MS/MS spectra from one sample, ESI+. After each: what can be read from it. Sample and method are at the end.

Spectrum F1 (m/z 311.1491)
311.1468:31[precursor] 293.1384:58[C16H21O5+ (H2O lost)] 275.1280:44[C16H19O4+ (2 H2O lost)] 265.1433:30[C15H21O4+ (CH2O2 lost)] 247.1328:36[C15H19O3+ (CH2O2 + H2O lost)] 233.1173:100[C14H17O3+ (C2H6O3 lost)] 139.0753:47[C8H11O2+] 127.0753:62[C7H11O2+] 125.0960:38[C8H13O+] 109.0648:24[C7H9O+]
Result: Likely formula C16H22O6 ([M+H]+, ion C16H23O6+). Estimated probability 0.92. Retention 347 s.

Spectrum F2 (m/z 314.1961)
279.1588:5[C16H23O4+ (H2O + NH3 lost)] 279.1226:5 261.1483:4[C16H21O3+ (2 H2O + NH3 lost)] 244.1543:22[C12H22NO4+ (C4H6O lost)] 226.1438:12[C12H20NO3+ (C4H8O2 lost)] 186.1487:100[C10H20NO2+] 168.1382:8[C10H18NO+] 116.1069:9[C6H14NO+] 107.0854:4[C8H11+] 86.0601:5[C4H8NO+]
Result: Ion formula C16H28NO5+; adduct and structure open. Estimated probability 0.93. Retention 341 s.

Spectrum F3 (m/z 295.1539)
295.1530:100[precursor] 277.1433:86[C16H21O4+ (H2O lost)] 259.1327:52[C16H19O3+ (2 H2O lost)] 249.1483:44[C15H21O3+ (CH2O2 lost)] 235.1326:34[C14H19O3+ (C2H4O2 lost)] 231.1379:47[C15H19O2+ (CH2O2 + H2O lost)] 217.1222:59[C14H17O2+ (C2H6O3 lost)] 189.1272:38[C13H17O+] 151.0752:26[C9H11O2+] 97.0648:32[C6H9O+]
Result: Likely formula C16H22O5 ([M+H]+, ion C16H23O5+). Estimated probability 0.82. Retention 346 s.
Possible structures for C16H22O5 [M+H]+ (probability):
  CC1=C(C=O)OC2OC3(C)CCC4C(C)CCC1C24OO3, p=0.12
  CC=C1C(=O)OC2OC3(C)CCC4C(C)CCC1C24OO3, p=0.03
  none of these, p=0.85

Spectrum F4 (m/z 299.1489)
281.1025:38 253.1076:31[C13H17O5+ (C2H6O lost)] 225.1119:100[C12H17O4+ (C3H6O2 lost)] 221.1166:27[C13H17O3+ (C2H6O3 lost)] 181.0858:87[C10H13O3+] 179.1064:37[C11H15O2+] 175.1116:29[C12H15O+] 151.0753:34[C9H11O2+] 123.0802:29 99.0440:36[C5H7O2+]
Result: Ion formula C15H23O6+; adduct and structure open. Estimated probability 0.96. Retention 333 s.

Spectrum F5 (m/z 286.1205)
286.1197:46[precursor] 269.1380:9 268.1098:100[C14H19ClNO2+ (H2O lost)] 251.1275:15 240.1153:31[C13H19ClNO+ (CH2O2 lost)] 226.0997:9[C12H17ClNO+ (C2H4O2 lost)] 223.1329:7[C13H19O3+ (CH2ClN lost)] 208.0886:91[C12H15ClN+ (C2H6O3 lost)] 168.0573:63[C9H11ClN+] 167.0495:71[C9H10ClN+•]
Result: Likely formula C14H20ClNO3 ([M+H]+, ion C14H21ClNO3+). Likely class: Carboxylic acids and derivatives. Estimated probability 1.00. Retention 336 s.

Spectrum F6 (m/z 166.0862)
166.0861:68[precursor] 148.0755:100[C9H10NO+ (H2O lost)] 134.0963:5 133.0521:5 131.0490:11[C9H7O+ (H2O + NH3 lost)] 120.0808:11[C8H10N+ (CH2O2 lost)] 103.0542:7[C8H7+ (CH5NO2 lost)]
Result: Likely formula C9H11NO2 ([M+H]+, ion C9H12NO2+). Estimated probability 0.90. Retention 334 s.

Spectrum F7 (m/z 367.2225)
367.2229:54[precursor] 321.2173:45[C18H29N2O3+ (CH2O2 lost)] 304.1907:9[C18H26NO3+ (CH5NO2 lost)] 303.2067:100[C18H27N2O2+ (CH2O2 + H2O lost)] 286.1798:6[C18H24NO2+ (CH7NO3 lost)] 276.1958:5[C17H26NO2+ (C2H5NO3 lost)] 252.1592:9[C14H22NO3+] 234.1489:14[C14H20NO2+] 116.0689:8 109.0631:4
Result: Ion formula C19H31N2O5+; adduct and structure open. Estimated probability 0.96. Retention 343 s.

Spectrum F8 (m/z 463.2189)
446.1920:100[C22H28N3O7+ (NH3 lost)] 378.1294:96[C17H20N3O7+ (C5H11N lost)] 375.1911:20[C20H27N2O5+ (C2H4N2O2 lost)] 360.1187:18[C17H18N3O6+] 307.1287:24[C15H19N2O5+] 244.0715:10[C12H10N3O3+] 191.0816:14[C10H11N2O2+] 86.0965:7[C5H12N+]
Result: Ion formula C22H31N4O7+; adduct and structure open. Estimated probability 0.95. Retention 336 s.

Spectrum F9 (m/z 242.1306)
242.1307:16[precursor] 186.0678:21[C9H13ClNO+ (*NC(C)C(O)c1cccc(Cl)c1)] 168.0573:100[C9H11ClN+ (C4H10O lost)]
Result: Level 2: threo-Dihydrobupropion | C13H20ClNO | [M+H]+ | c1ccc(Cl)cc1C(O)C(C)NC(C)(C)C. Class: Benzene and substituted derivatives. Retention 333 s.

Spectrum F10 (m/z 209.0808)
209.0806:100[precursor] 194.0572:15[C10H10O4+•] 191.1428:6 181.0494:15[C9H9O4+ (C2H4 lost)] 166.0623:12[C9H10O3+•] 165.0545:9[C9H9O3+ (C2H4O lost)] 153.0909:7[C9H13O2+ (C2O2 lost)] 149.0960:5 109.0647:6[C7H9O+] 95.0490:8[C6H7O+]
Result: Ion formula C11H13O4+; adduct and structure open. Estimated probability 1.00. Retention 338 s.

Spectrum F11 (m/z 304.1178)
304.1173:23[precursor] 286.1525:11 286.1076:12[C16H16NO4+ (H2O lost)] 269.1381:13 258.1122:100[C15H16NO3+ (CH2O2 lost)] 251.1276:7 244.1156:8 230.1175:9[C14H16NO2+ (C2H2O3 lost)] 223.1323:8 95.0855:6[C7H11+]
Result: Likely formula C16H17NO5 ([M+H]+, ion C16H18NO5+). Estimated probability 0.76. Retention 346 s.

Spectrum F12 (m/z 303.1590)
303.1608:100[precursor] 285.1493:44[C18H21O3+ (H2O lost)] 285.1209:25 257.1273:22 247.0963:72[C14H15O4+ (C4H8 lost)] 243.1380:11[C16H19O2+ (C2H4O2 lost)] 243.1119:11 200.0818:14 151.0390:22[C8H7O3+] 107.0853:10[C8H11+]
Result: Ion formula C18H23O4+; adduct and structure open. Estimated probability 0.98. Retention 341 s.

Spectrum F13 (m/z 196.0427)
196.0427:100[precursor] 178.0323:7[C9H8NOS+ (H2O lost)] 168.0477:2 164.0705:8[C9H10NO2+ (S lost)] 151.0211:3 120.0443:74[C7H6NO+ (C2H4OS lost)]
Result: Ion formula C9H10NO2S+; adduct and structure open. Estimated probability 0.99. Retention 344 s.

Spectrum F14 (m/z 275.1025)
275.1028:34[precursor] 257.0921:100[C14H13N2O3+ (H2O lost)] 230.1174:8 229.0973:57[C13H13N2O2+ (CH2O2 lost)] 214.0862:92[C13H12NO2+ (CH3NO2 lost)] 202.0860:4[C12H12NO2+ (C2H3NO2 lost)] 201.1024:12[C12H13N2O+ (C2H2O3 lost)] 189.1023:9[C11H13N2O+ (C3H2O3 lost)] 188.0705:4[C11H10NO2+ (C3H5NO2 lost)] 186.0915:5[C12H12NO+ (C2H3NO3 lost)]
Result: Likely formula C14H14N2O4 ([M+H]+, ion C14H15N2O4+). Estimated probability 0.77. Retention 345 s.

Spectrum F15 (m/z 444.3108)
444.3132:100[precursor] 426.3000:14[C27H40NO3+ (H2O lost)] 236.1498:16 123.0803:13 109.1009:13[C8H13+] 109.0647:19[C7H9O+] 107.0854:15[C8H11+] 99.0440:13[C5H7O2+] 95.0490:17[C6H7O+] 81.0700:16[C6H9+]
Result: Ion formula probably C27H42NO4+. Estimated probability 0.84. Retention 348 s.

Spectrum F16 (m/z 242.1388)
242.1386:28[precursor] 225.1120:74[C12H17O4+ (NH3 lost)] 178.0861:100[C10H12NO2+ (C2H8O2 lost)] 167.0701:28[C9H11O3+ (C3H9NO lost)] 165.0909:29[C10H13O2+ (C2H7NO2 lost)] 150.0912:41[C9H12NO+ (C3H8O3 lost)] 147.0803:19[C10H11O+ (C2H9NO3 lost)] 121.1011:12 97.0283:38[C5H5O2+] 75.0442:39[C3H7O2+]
Result: Ion formula C12H20NO4+; adduct and structure open. Estimated probability 0.99. Retention 345 s.

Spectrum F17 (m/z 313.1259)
313.1253:100[precursor] 277.1426:3 227.0890:27[C9H16NaO5+ (C4H6O2 lost)] 213.0732:12[C8H14NaO5+] 209.0783:20[C9H14NaO4+] 195.0626:5[C8H12NaO4+] 127.0367:4[C4H8NaO3+] 121.1011:3 107.0855:3[C8H11+] 93.0699:3[C7H9+]
Result: Likely formula C13H22O7 ([M+Na]+, ion C13H22NaO7+). Estimated probability 0.97. Retention 348 s.

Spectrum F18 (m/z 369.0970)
351.0863:100[C20H15O6+ (H2O lost)] 323.0915:21[C19H15O5+ (CH2O2 lost)] 305.0808:18[C19H13O4+ (CH2O2 + H2O lost)] 205.1222:12 123.0803:5 109.0647:6[C7H9O+] 107.0854:6[C8H11+] 95.0491:6[C6H7O+] 84.0808:5 83.0492:5[C5H7O+]
Result: Ion formula C20H17O7+; adduct and structure open. Estimated probability 1.00. Retention 342 s.

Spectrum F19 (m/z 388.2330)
207.1378:25[C13H19O2+] 189.1272:100[C13H17O+] 171.1167:12[C13H15+] 149.0960:69[C10H13O+] 147.1167:78[C11H15+] 145.1010:15 135.0803:56 131.0854:27[C10H11+] 121.1011:12 107.0855:43[C8H11+]
Result: Likely formula C19H30O7 ([M+NH4]+, ion C19H34NO7+). Estimated probability 0.98. Retention 338 s.

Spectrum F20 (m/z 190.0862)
190.0859:12[precursor] 172.0392:20 132.0443:8[C8H6NO+ (C3H6O lost)] 130.0651:100[C9H8N+ (C2H4O2 lost)]
Result: Likely formula C11H11NO2 ([M+H]+, ion C11H12NO2+). Estimated probability 0.98. Retention 342 s.

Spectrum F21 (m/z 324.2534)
266.2112:49[C16H28NO2+ (C3H6O lost)] 238.1799:29[C14H24NO2+ (C5H10O lost)] 198.1486:100[C11H20NO2+] 196.1330:19[C11H18NO2+] 170.1174:29[C9H16NO2+] 154.0861:19[C8H12NO2+] 142.0861:29[C7H12NO2+] 130.0861:35[C6H12NO2+] 112.0756:27[C6H10NO+] 87.0440:10[C4H7O2+]
Result: Ion formula C19H34NO3+; adduct and structure open. Estimated probability 0.99. Retention 337 s.

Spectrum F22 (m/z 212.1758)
212.1755:80[precursor] 170.1537:100[C10H20NO+ (CH2N2 lost)] 152.1432:43[C10H18N+ (CH4N2O lost)] 99.0440:3 86.0964:4[C5H12N+]
Result: Likely formula C11H21N3O ([M+H]+, ion C11H22N3O+). Estimated probability 0.82. Retention 339 s.

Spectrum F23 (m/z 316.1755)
299.1487:38[C15H23O6+ (NH3 lost)] 281.1384:13[C15H21O5+ (H2O + NH3 lost)] 239.1276:12[C13H19O4+ (C2H7NO2 lost)] 225.1121:100[C12H17O4+ (C3H9NO2 lost)] 221.1172:7[C13H17O3+ (C2H9NO3 lost)] 183.1014:8[C10H15O3+] 181.0858:25[C10H13O3+] 179.1065:10[C11H15O2+] 175.1116:5[C12H15O+] 99.0440:7[C5H7O2+]
Result: Likely formula C15H22O6 ([M+NH4]+, ion C15H26NO6+). Estimated probability 0.99. Retention 332 s.

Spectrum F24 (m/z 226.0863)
226.0862:49[precursor] 208.0755:78[C14H10NO+ (H2O lost)] 180.0806:34[C13H10N+ (CH2O2 lost)] 154.0650:100[C11H8N+ (C3H4O2 lost)]
Result: Ion formula C14H12NO2+; adduct and structure open. Estimated probability 1.00. Retention 342 s.

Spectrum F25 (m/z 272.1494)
195.1013:100[C11H15O3+ (C2H7NO2 lost)] 177.0908:12[C11H13O2+ (C2H9NO3 lost)] 153.0908:9[C9H13O2+] 149.0960:48[C10H13O+] 135.0802:15 131.0854:6[C10H11+] 121.1010:6 107.0854:19[C8H11+] 105.0698:3 93.0698:3
Result: Ion formula C13H22NO5+; adduct and structure open. Estimated probability 1.00. Retention 349 s.

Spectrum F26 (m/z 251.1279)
251.1273:100[precursor] 233.1171:38[C14H17O3+ (H2O lost)] 205.1221:21[C13H17O2+ (CH2O2 lost)] 195.0649:31[C10H11O4+ (C4H8 lost)] 191.1064:21[C12H15O2+ (C2H4O2 lost)] 187.1116:15[C13H15O+ (CH2O2 + H2O lost)] 173.0961:18[C12H13O+ (C2H6O3 lost)] 145.1011:24 133.1011:15 107.0855:15[C8H11+]
Result: Level 3: related to the [M+H]+ ion of Terrecyclic Acid, C=C1C(=O)CC2C3CCC(C(=O)O)C12CC3(C)C, with +O -CH2 (+1.9793 Da). That gives C14H18O4 ([M+H]+). Treat the relationship as a lead only. Retention 338 s.

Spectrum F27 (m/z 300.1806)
265.1433:100[C15H21O4+ (H2O + NH3 lost)] 247.1328:42[C15H19O3+ (2 H2O + NH3 lost)] 223.1329:47[C13H19O3+ (C2H7NO2 lost)] 219.1378:29[C14H19O2+ (CH7NO3 lost)] 207.1016:39[C12H15O3+ (C3H11NO2 lost)] 205.1221:22[C13H17O2+ (C2H9NO3 lost)] 183.1018:26[C10H15O3+] 145.1010:20 123.0802:19 107.0855:22[C8H11+]
Result: Likely formula C15H22O5 ([M+NH4]+, ion C15H26NO5+). Estimated probability 0.97. Retention 335 s.
Possible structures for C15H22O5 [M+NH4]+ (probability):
  artemisinin, CC1CCC2C(C)C(=O)OC3OC4(C)CCC1C32OO4, p=0.06
  CC1CCC2C(C)C(=O)OC3OC4CC1C32OC4(C)O, p=0.04
  none of these, p=0.90

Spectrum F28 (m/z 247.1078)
247.1075:100[precursor] 229.0971:51[C13H13N2O2+ (H2O lost)] 214.0736:2 201.1020:2[C12H13N2O+ (CH2O2 lost)] 187.0500:25[C10H7N2O2+ (C3H8O lost)] 186.0786:5 169.0395:14
Result: Likely formula C13H14N2O3 ([M+H]+, ion C13H15N2O3+). Estimated probability 0.97. Retention 339 s.

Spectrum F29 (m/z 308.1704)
205.1069:14[C9H17O5+] 187.0963:24[C9H15O4+] 173.0807:10[C8H13O4+] 169.0858:17[C9H13O3+] 155.0701:10[C8H11O3+] 119.0702:7[C5H11O3+] 105.0545:22[C4H9O3+] 101.0596:100[C5H9O2+] 87.0441:49[C4H7O2+] 83.0492:41[C5H7O+]
Result: Likely formula C13H22O7 ([M+NH4]+, ion C13H26NO7+). Estimated probability 1.00. Retention 349 s.
Possible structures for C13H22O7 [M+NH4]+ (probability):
  COC(=O)CC(C)OC(=O)CC(C)OC(=O)CC(C)O, p=0.13
  3-[3-(4-hydroxybutanoyloxy)pentanoyloxy]butanoic acid, CCC(CC(=O)OC(C)CC(=O)O)OC(=O)CCCO, p=0.04
  none of these, p=0.83

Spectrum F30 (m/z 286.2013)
286.2019:53[precursor] 251.1279:7 227.1277:29[C12H19O4+ (C3H9N lost)] 157.0495:6[C7H9O4+] 151.1116:4 144.1017:3 143.1065:4 125.0960:16[C8H13O+] 97.1011:4 85.0285:100[C4H5O2+]
Result: Ion formula C15H28NO4+; adduct and structure open. Likely class: Fatty Acyls. Estimated probability 1.00. Retention 342 s.

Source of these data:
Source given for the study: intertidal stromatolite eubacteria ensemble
Mass spectrometer: Q Exactive
Method: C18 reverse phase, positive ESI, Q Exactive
Site: S7
Extract: methanol (100%)
Material: pool water (dissolved organic matter)
Setting: stromatolite barrage pool
Project: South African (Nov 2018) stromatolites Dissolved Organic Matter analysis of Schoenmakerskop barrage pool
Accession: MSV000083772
